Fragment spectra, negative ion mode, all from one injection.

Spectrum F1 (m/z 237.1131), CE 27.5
'57.0345','654'(C3H5O-)  '59.0137','34'  '71.0138','11'  '75.9623','11'  '80.9653','17'  '85.0298','12'  '96.9601','418'  '107.0502','44'(C7H7O-)  '123.0816','999'(C8H11O-)  '124.0848','33'  '135.0816','136'(C9H11O-)  '149.0607','18'  '193.1233','89'(C12H17O2- (loss of CO2))  '237.1132','122'(C13H17O4- (precursor))
ID: Composition C13H17O4-; not identified further.

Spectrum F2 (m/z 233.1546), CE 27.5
'59.0136','15'(C2H3O2-)  '133.0659','86'(C9H9O-)  '135.0817','75'(C9H11O- (loss of C6H10O))  '147.0816','35'(C10H11O- (loss of C5H10O))  '159.0814','12'  '163.1126','8'  '173.0968','29'(C12H13O- (loss of C3H8O))  '175.1128','317'(C12H15O- (loss of C3H6O))  '176.1164','15'  '191.1078','22'(C12H15O2- (loss of C3H6))  '215.1084','6'  '215.1439','14'(C15H19O- (loss of H2O))  '231.1403','10'  '233.1545','999'(C15H21O2- (precursor))
ID: Composition C15H21O2-; not identified further.

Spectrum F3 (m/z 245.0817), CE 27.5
'97.0295','279'(C5H5O2-)  '143.0502','147'(C10H7O-)  '144.0580','142'(C10H8O-•)  '147.0452','326'(C9H7O2- (loss of C5H6O2))  '157.0658','181'(C11H9O- (loss of C3H4O3))  '159.0452','164'(C10H7O2- (loss of C4H6O2))  '159.0815','452'(C11H11O- (loss of C3H2O3))  '175.0764','197'(C11H11O2- (loss of C3H2O2))  '183.0816','129'(C13H11O- (loss of CH2O3))  '186.0687','200'(C12H10O2-•)  '201.0920','433'(C13H13O2- (loss of CO2))  '217.0873','131'(C13H13O3- (loss of CO))  '230.0578','192'  '245.0818','999'(C14H13O4- (precursor))
ID: Composition C14H13O4-; not identified further.

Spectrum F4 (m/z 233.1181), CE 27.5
'57.0345','287'(C3H5O-)  '59.0139','79'(C2H3O2-)  '79.0554','64'(C6H7-)  '145.0661','183'(C10H9O- (loss of C4H8O2))  '157.0660','126'(C11H9O- (loss of C3H8O2))  '171.0816','80'(C12H11O- (loss of C2H6O2))  '173.0971','321'(C12H13O- (loss of C2H4O2))  '185.0610','86'(C12H9O2- (loss of C2H8O))  '185.0970','104'(C13H13O- (loss of CH4O2))  '197.0971','306'(C14H13O- (loss of 2 H2O))  '200.0843','72'  '203.1077','242'(C13H15O2- (loss of CH2O))  '215.1076','999'(C14H15O2- (loss of H2O))  '233.1177','427'(C14H17O3- (precursor))
ID: Composition C14H17O3-; not identified further.

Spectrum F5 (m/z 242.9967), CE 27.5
'69.9248','32'  '79.9574','236'  '91.0554','675'(C7H7-)  '92.0589','22'  '96.9601','115'(HO4S-)  '135.0452','32'  '163.0401','999'(C9H7O3- (loss of SO3))  '164.0435','42'  '171.0121','170'(C7H7O3S- (loss of C2O3))  '242.9971','124'(C9H7O6S- (precursor))
ID: C9H7O6S-; most likely C9H8O6S as [M-H]-. No structure assigned.
Possible structures for C9H8O6S [M-H]- (probability): 28% 3-phenyl-2-sulfooxyprop-2-enoic acid, O=C(O)C(=Cc1ccccc1)OS(=O)(=O)O; 6% 2-oxo-3-phenyl-3-sulfopropanoic acid, O=C(O)C(=O)C(c1ccccc1)S(=O)(=O)O; 4% O=C(O)C(=O)Cc1ccc(S(=O)(=O)O)cc1 (in silico); 62% none of these

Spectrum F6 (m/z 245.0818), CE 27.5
'57.0345','135'(C3H5O-)  '133.0659','302'(C9H9O-)  '143.0502','354'(C10H7O-)  '144.0582','360'(C10H8O-•)  '157.0658','378'(C11H9O- (loss of C3H4O3))  '159.0455','202'(C10H7O2- (loss of C4H6O2))  '159.0815','999'(C11H11O- (loss of C3H2O3))  '175.0763','377'(C11H11O2- (loss of C3H2O2))  '183.0815','418'(C13H11O- (loss of CH2O3))  '185.0607','178'(C12H9O2- (loss of C2H4O2))  '186.0686','225'(C12H10O2-•)  '201.0921','470'(C13H13O2- (loss of CO2))  '203.0713','167'(C12H11O3- (loss of C2H2O))  '245.0819','434'(C14H13O4- (precursor))
ID: Composition C14H13O4-; not identified further.

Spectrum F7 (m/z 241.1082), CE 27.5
'57.0345','201'(C3H5O-)  '71.0138','98'(C3H3O2-)  '73.0294','425'(C3H5O2-)  '83.0502','118'(C5H7O-)  '97.0657','124'(C6H9O-)  '109.0659','97'(C7H9O-)  '111.0816','356'(C7H11O-)  '121.0659','90'(C8H9O-)  '123.0816','380'(C8H11O-)  '149.0975','107'(C10H13O- (loss of C2H4O4))  '161.0976','110'(C11H13O- (loss of CH4O4))  '167.1080','89'(C10H15O2- (loss of C2H2O3))  '197.1183','94'(C11H17O3- (loss of CO2))  '241.1081','999'(C12H17O5- (precursor))
ID: C12H17O5-; most likely C12H18O5 as [M-H]-. No structure assigned.

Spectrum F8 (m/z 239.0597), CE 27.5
'57.0344','11'  '59.0138','42'(C2H3O2-)  '74.9907','119'(C2H3OS-)  '85.0295','20'  '87.0086','10'  '91.0221','106'(C3H7OS-)  '93.0013','32'  '149.0096','54'(C4H5O6- (loss of C4H10S))  '179.0561','40'(C6H11O6- (loss of C2H4S))  '195.1392','26'  '206.9973','25'  '221.1183','10'  '223.0283','999'(C7H11O6S- (loss of CH4))  '224.0285','80'
ID: Level 4: C8H16O6S | [M-H]-.

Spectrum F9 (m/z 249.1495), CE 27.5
'122.0374','278'(C7H6O2-•)  '134.0374','101'(C8H6O2-•)  '135.0454','85'(C8H7O2-)  '148.0532','29'  '149.0608','437'(C9H9O2-)  '150.0688','100'(C9H10O2-•)  '151.0763','47'(C9H11O2- (loss of C6H10O))  '162.0686','140'(C10H10O2-•)  '163.0763','29'(C10H11O2- (loss of C5H10O))  '216.1154','98'(C14H16O2-•)  '219.1389','136'(C14H19O2- (loss of CH2O))  '231.1388','188'(C15H19O2- (loss of H2O))  '234.1262','50'(C14H18O3-•)  '249.1494','999'(C15H21O3- (precursor))
ID: Composition C15H21O3-; not identified further.

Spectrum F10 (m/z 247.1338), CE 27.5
'57.0345','124'(C3H5O-)  '105.0709','79'(C8H9-)  '121.0659','450'(C8H9O-)  '123.0817','84'(C8H11O-)  '133.0659','127'(C9H9O-)  '145.0659','99'(C10H9O-)  '149.0608','96'(C9H9O2- (loss of C6H10O))  '161.0972','177'(C11H13O- (loss of C4H6O2))  '163.0765','122'(C10H11O2- (loss of C5H8O))  '185.0972','108'(C13H13O- (loss of C2H6O2))  '203.1079','287'(C13H15O2- (loss of C2H4O))  '203.1439','569'(C14H19O- (loss of CO2))  '205.0872','73'(C12H13O3- (loss of C3H6))  '247.1337','999'(C15H19O3- (precursor))
ID: Composition C15H19O3-; not identified further.

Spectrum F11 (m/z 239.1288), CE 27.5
'57.0343','18'  '59.0138','53'(C2H3O2-)  '101.0609','80'(C5H9O2-)  '109.0659','57'(C7H9O-)  '111.0817','53'(C7H11O-)  '139.0401','144'(C7H7O3-)  '154.0636','345'(C8H10O3-•)  '167.1440','98'(C11H19O- (loss of C2O3))  '179.0564','22'  '179.1076','53'(C11H15O2- (loss of C2H4O2))  '182.0583','42'  '195.1389','999'(C12H19O2- (loss of CO2))  '196.1428','52'  '239.1288','60'(C13H19O4- (precursor))
ID: Composition C13H19O4-; not identified further.

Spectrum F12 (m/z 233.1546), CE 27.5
'57.0344','7'  '59.0136','13'(C2H3O2-)  '133.0659','113'(C9H9O-)  '135.0816','313'(C9H11O- (loss of C6H10O))  '136.0849','10'  '147.0816','21'(C10H11O- (loss of C5H10O))  '149.0607','7'  '151.0398','12'  '173.0970','43'(C12H13O- (loss of C3H8O))  '175.1126','11'  '203.1439','32'(C14H19O- (loss of CH2O))  '215.1440','31'(C15H19O- (loss of H2O))  '231.1391','54'  '233.1544','999'(C15H21O2- (precursor))
ID: Composition C15H21O2-; not identified further.

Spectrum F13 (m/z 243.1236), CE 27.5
'59.0138','528'(C2H3O2-)  '72.9930','89'(C2HO3-)  '85.0659','17'  '91.0552','20'  '107.0865','39'  '121.1024','17'  '125.0971','20'  '139.1129','42'(C9H15O-)  '155.1074','31'  '163.0403','33'  '183.1025','577'(C10H15O3- (loss of C2H4O2))  '201.1131','999'(C10H17O4- (loss of C2H2O))  '202.1164','34'  '243.1230','55'(C12H19O5- (precursor))
ID: Composition C12H19O5-; not identified further.

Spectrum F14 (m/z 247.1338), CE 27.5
'67.0189','23'(C4H3O-)  '95.0503','83'(C6H7O-)  '107.0505','20'(C7H7O-)  '111.0089','78'(C5H3O3-)  '121.0659','23'(C8H9O-)  '133.0659','83'(C9H9O-)  '135.0816','127'(C9H11O-)  '149.0606','26'(C9H9O2- (loss of C6H10O))  '149.0967','35'(C10H13O- (loss of C5H6O2))  '178.0636','81'(C10H10O3-•)  '185.1332','55'(C14H17- (loss of CH2O3))  '201.1286','51'(C14H17O- (loss of CH2O2))  '203.1440','200'(C14H19O- (loss of CO2))  '247.1338','999'(C15H19O3- (precursor))
ID: Composition C15H19O3-; not identified further.

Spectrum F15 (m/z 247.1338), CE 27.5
'57.0345','320'(C3H5O-)  '121.0659','269'(C8H9O-)  '145.0661','130'(C10H9O-)  '149.0608','116'(C9H9O2- (loss of C6H10O))  '161.0971','181'(C11H13O- (loss of C4H6O2))  '163.0765','149'(C10H11O2- (loss of C5H8O))  '174.0685','275'(C11H10O2-•)  '185.0970','122'(C13H13O- (loss of C2H6O2))  '187.0766','173'(C12H11O2- (loss of C3H8O))  '189.0920','999'(C12H13O2- (loss of C3H6O))  '203.1077','298'(C13H15O2- (loss of C2H4O))  '203.1441','174'(C14H19O- (loss of CO2))  '229.1232','385'(C15H17O2- (loss of H2O))  '247.1337','930'(C15H19O3- (precursor))
ID: Composition C15H19O3-; not identified further.

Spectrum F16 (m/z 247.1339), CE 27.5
'57.0344','23'(C3H5O-)  '107.0502','20'(C7H7O-)  '121.0661','59'(C8H9O-)  '122.0372','20'(C7H6O2-•)  '123.0454','21'(C7H7O2-)  '133.0662','17'(C9H9O-)  '134.0373','19'(C8H6O2-•)  '149.0608','57'(C9H9O2- (loss of C6H10O))  '185.1334','50'(C14H17- (loss of CH2O3))  '189.0916','34'  '203.1076','25'(C13H15O2- (loss of C2H4O))  '203.1438','70'(C14H19O- (loss of CO2))  '229.1232','147'(C15H17O2- (loss of H2O))  '247.1338','999'(C15H19O3- (precursor))
ID: Composition C15H19O3-; not identified further.

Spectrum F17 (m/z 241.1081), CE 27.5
'57.0344','10'  '59.0138','13'  '83.0503','14'  '99.0451','16'  '151.1128','15'  '179.1075','19'  '197.1182','999'(C11H17O3- (loss of CO2))  '198.1219','46'  '241.1080','292'(C12H17O5- (precursor))
ID: C12H17O5-; most likely C12H18O5 as [M-H]-. No structure assigned.

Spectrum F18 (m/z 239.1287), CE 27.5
'57.0345','559'(C3H5O-)  '59.0137','64'(C2H3O2-)  '96.9601','201'  '107.0505','31'  '109.0658','108'(C7H9O-)  '123.0816','518'(C8H11O-)  '125.0971','70'(C8H13O-)  '135.0815','141'(C9H11O-)  '151.1128','115'(C10H15O- (loss of C3H4O3))  '159.1026','111'(C8H15O3- (loss of C5H4O))  '179.0559','39'  '195.1390','999'(C12H19O2- (loss of CO2))  '196.1425','52'  '239.1287','249'(C13H19O4- (precursor))
ID: Composition C13H19O4-; not identified further.

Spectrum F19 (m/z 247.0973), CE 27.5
'57.0345','275'(C3H5O-)  '97.0294','186'(C5H5O2-)  '105.0709','199'(C8H9-)  '121.0660','563'(C8H9O-)  '133.0658','182'(C9H9O-)  '145.0660','320'(C10H9O-)  '149.0608','185'(C9H9O2- (loss of C5H6O2))  '161.0972','470'(C11H13O- (loss of C3H2O3))  '163.0765','364'(C10H11O2- (loss of C4H4O2))  '185.0970','954'(C13H13O- (loss of CH2O3))  '187.0764','175'(C12H11O2- (loss of C2H4O2))  '203.1077','866'(C13H15O2- (loss of CO2))  '205.0870','259'(C12H13O3- (loss of C2H2O))  '247.0975','999'(C14H15O4- (precursor))
ID: Composition C14H15O4-; not identified further.

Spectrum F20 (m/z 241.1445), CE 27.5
'59.0138','999'(C2H3O2-)  '71.0503','28'  '179.1443','20'  '213.1494','11'  '241.1445','355'(C13H21O4- (precursor))
ID: Composition C13H21O4-; not identified further.

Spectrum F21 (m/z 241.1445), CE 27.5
'57.0344','16'  '83.0502','34'  '95.0501','18'  '97.0659','120'(C6H9O-)  '111.0815','117'(C7H11O-)  '147.1175','19'  '163.1126','32'  '165.1284','999'(C11H17O- (loss of C2H4O3))  '166.1319','52'  '169.1024','146'(C13H13- (loss of H8O4))  '197.0969','89'  '197.1545','194'(C12H21O2- (loss of CO2))  '209.1179','35'  '241.1433','14'(C13H21O4- (precursor))
ID: Composition C13H21O4-; not identified further.

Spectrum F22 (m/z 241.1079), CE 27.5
'57.0345','15'  '59.0138','27'  '69.0347','28'  '71.0501','58'(C4H7O-)  '83.0501','15'  '123.0816','13'  '125.0972','20'  '153.1292','37'  '161.0974','14'  '179.1077','77'(C11H15O2- (loss of CH2O3))  '197.1182','999'(C11H17O3- (loss of CO2))  '198.1222','43'  '223.0976','21'  '241.1080','628'(C12H17O5- (precursor))
ID: C12H17O5-; most likely C12H18O5 as [M-H]-. No structure assigned.

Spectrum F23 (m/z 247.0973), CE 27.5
'57.0344','367'(C3H5O-)  '105.0709','199'(C8H9-)  '121.0659','646'(C8H9O-)  '123.0452','204'(C7H7O2-)  '133.0660','177'(C9H9O-)  '145.0659','335'(C10H9O-)  '149.0607','184'(C9H9O2- (loss of C5H6O2))  '161.0970','526'(C11H13O- (loss of C3H2O3))  '163.0763','392'(C10H11O2- (loss of C4H4O2))  '185.0971','291'(C13H13O- (loss of CH2O3))  '187.0760','176'  '203.1077','868'(C13H15O2- (loss of CO2))  '205.0866','207'  '247.0974','999'(C14H15O4- (precursor))
ID: Composition C14H15O4-; not identified further.

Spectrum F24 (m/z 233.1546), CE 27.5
'70.9510','13'  '81.0709','16'(C6H9-)  '120.0583','11'  '133.0659','143'(C9H9O-)  '135.0817','83'(C9H11O- (loss of C6H10O))  '147.0815','15'(C10H11O- (loss of C5H10O))  '149.0095','64'  '203.1440','224'(C14H19O- (loss of CH2O))  '204.1473','15'  '215.1440','323'(C15H19O- (loss of H2O))  '216.1467','17'  '217.0717','66'  '231.1391','17'  '233.1545','999'(C15H21O2- (precursor))
ID: Composition C15H21O2-; not identified further.

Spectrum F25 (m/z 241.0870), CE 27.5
'59.0137','25'  '79.0553','17'  '93.0343','26'  '137.0244','24'  '165.1288','17'  '167.0502','83'(C12H7O- (loss of C3H6O2))  '169.1023','31'  '181.0659','197'(C13H9O- (loss of C2H4O2))  '182.0735','173'(C13H10O-•)  '195.0815','107'(C14H11O- (loss of CH2O2))  '197.0971','999'(C14H13O- (loss of CO2))  '198.1003','61'  '226.0634','17'  '241.0876','38'(C15H13O3- (precursor))
ID: Composition C15H13O3-; not identified further.

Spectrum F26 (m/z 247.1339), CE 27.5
'122.0373','191'(C7H6O2-•)  '134.0374','306'(C8H6O2-•)  '135.0454','173'(C8H7O2-)  '148.0530','307'(C9H8O2-•)  '149.0608','884'(C9H9O2- (loss of C6H10O))  '159.0450','336'(C10H7O2- (loss of C5H12O))  '161.0607','171'(C10H9O2- (loss of C5H10O))  '162.0685','181'(C10H10O2-•)  '171.0815','373'(C12H11O- (loss of C3H8O2))  '173.0608','212'(C11H9O2- (loss of C4H10O))  '174.0685','999'(C11H10O2-•)  '177.0921','180'(C11H13O2- (loss of C4H6O))  '189.0921','969'(C12H13O2- (loss of C3H6O))  '247.1338','872'(C15H19O3- (precursor))
ID: Composition C15H19O3-; not identified further.

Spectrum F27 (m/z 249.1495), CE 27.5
'122.0374','784'(C7H6O2-•)  '135.0453','49'(C8H7O2-)  '149.0608','126'(C9H9O2-)  '150.0687','80'(C9H10O2-•)  '151.0764','137'(C9H11O2- (loss of C6H10O))  '162.0686','83'(C10H10O2-•)  '164.0843','53'  '176.0842','78'  '177.0920','450'(C11H13O2- (loss of C4H8O))  '178.0987','55'  '179.1076','96'(C11H15O2- (loss of C4H6O))  '191.1076','99'(C12H15O2- (loss of C3H6O))  '231.1389','58'(C15H19O2- (loss of H2O))  '249.1494','999'(C15H21O3- (precursor))
ID: Composition C15H21O3-; not identified further.

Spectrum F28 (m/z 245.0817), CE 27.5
'97.0295','324'(C5H5O2-)  '135.0452','121'(C8H7O2-)  '143.0504','130'(C10H7O-)  '147.0452','327'(C9H7O2- (loss of C5H6O2))  '157.0656','129'(C11H9O- (loss of C3H4O3))  '159.0815','410'(C11H11O- (loss of C3H2O3))  '171.0453','114'(C11H7O2- (loss of C3H6O2))  '175.0762','140'(C11H11O2- (loss of C3H2O2))  '186.0683','173'(C12H10O2-•)  '201.0921','390'(C13H13O2- (loss of CO2))  '217.0869','173'(C13H13O3- (loss of CO))  '227.0714','131'(C14H11O3- (loss of H2O))  '230.0584','195'(C13H10O4-•)  '245.0817','999'(C14H13O4- (precursor))
ID: Composition C14H13O4-; not identified further.

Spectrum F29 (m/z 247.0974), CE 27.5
'57.0345','311'(C3H5O-)  '97.0295','188'(C5H5O2-)  '105.0710','219'(C8H9-)  '121.0660','647'(C8H9O-)  '123.0451','201'(C7H7O2-)  '133.0659','168'(C9H9O-)  '145.0660','386'(C10H9O-)  '161.0971','568'(C11H13O- (loss of C3H2O3))  '163.0765','483'(C10H11O2- (loss of C4H4O2))  '185.0973','288'(C13H13O- (loss of CH2O3))  '187.0759','173'  '203.1077','966'(C13H15O2- (loss of CO2))  '205.0868','238'(C12H13O3- (loss of C2H2O))  '247.0975','999'(C14H15O4- (precursor))
ID: Composition C14H15O4-; not identified further.

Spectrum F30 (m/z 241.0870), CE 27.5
'59.0137','25'  '79.0553','17'  '93.0343','26'  '137.0244','24'  '165.1288','17'  '167.0502','83'(C12H7O- (loss of C3H6O2))  '169.1023','31'  '181.0659','197'(C13H9O- (loss of C2H4O2))  '182.0735','173'(C13H10O-•)  '195.0815','107'(C14H11O- (loss of CH2O2))  '197.0971','999'(C14H13O- (loss of CO2))  '198.1003','61'  '226.0634','17'  '241.0876','38'(C15H13O3- (precursor))
ID: Composition C15H13O3-; not identified further.

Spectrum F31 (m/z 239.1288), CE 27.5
'57.0345','455'(C3H5O-)  '59.0135','16'  '83.0500','21'  '107.0502','23'  '109.0659','97'(C7H9O-)  '123.0816','504'(C8H11O-)  '125.0973','74'(C8H13O-)  '135.0816','138'(C9H11O-)  '151.1127','110'(C10H15O- (loss of C3H4O3))  '177.1286','22'  '179.1075','19'  '195.1389','999'(C12H19O2- (loss of CO2))  '196.1420','38'  '239.1289','241'(C13H19O4- (precursor))
ID: Composition C13H19O4-; not identified further.

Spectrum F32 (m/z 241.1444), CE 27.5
'59.0138','999'(C2H3O2-)  '60.0171','14'  '71.0502','26'  '241.1445','249'(C13H21O4- (precursor))
ID: Composition C13H21O4-; not identified further.

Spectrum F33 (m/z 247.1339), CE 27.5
'57.0345','144'(C3H5O-)  '121.0659','93'(C8H9O-)  '122.0375','102'(C7H6O2-•)  '149.0607','156'(C9H9O2- (loss of C6H10O))  '151.0765','70'(C9H11O2- (loss of C6H8O))  '161.0972','76'(C11H13O- (loss of C4H6O2))  '163.0766','68'(C10H11O2- (loss of C5H8O))  '174.0684','125'(C11H10O2-•)  '175.0760','59'  '185.0968','60'(C13H13O- (loss of C2H6O2))  '189.0921','440'(C12H13O2- (loss of C3H6O))  '203.1079','123'(C13H15O2- (loss of C2H4O))  '229.1233','235'(C15H17O2- (loss of H2O))  '247.1339','999'(C15H19O3- (precursor))
ID: Composition C15H19O3-; not identified further.

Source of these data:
Organism listed for the study: Helianthus annuus
Instrument: Q Exactive
Project: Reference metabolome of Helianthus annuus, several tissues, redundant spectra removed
